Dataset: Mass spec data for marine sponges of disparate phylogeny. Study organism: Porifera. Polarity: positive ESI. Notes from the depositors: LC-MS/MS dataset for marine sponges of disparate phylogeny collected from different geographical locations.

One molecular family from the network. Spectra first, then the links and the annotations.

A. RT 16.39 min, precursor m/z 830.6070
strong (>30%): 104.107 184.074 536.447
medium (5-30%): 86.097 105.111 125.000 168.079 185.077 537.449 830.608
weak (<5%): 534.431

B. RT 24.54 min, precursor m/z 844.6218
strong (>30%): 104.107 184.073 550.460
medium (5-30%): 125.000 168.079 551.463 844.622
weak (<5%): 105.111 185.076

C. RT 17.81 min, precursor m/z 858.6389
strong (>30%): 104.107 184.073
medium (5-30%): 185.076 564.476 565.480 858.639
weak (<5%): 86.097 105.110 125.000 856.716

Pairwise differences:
C vs B: delta m/z 14.017, +CH2
B vs A: delta m/z 14.015, +CH2

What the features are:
B: Lipid: PC O-42:8 (C50H86NO7P, [M+H]+).
C: Fragment formulas: 184.073 C5H15NO4P+, 104.107 C5H14NO+. The ion is best explained as C51H89NO7P+.
A: Formula only (level 4): ion C49H85NO7P+; adduct uncertain.
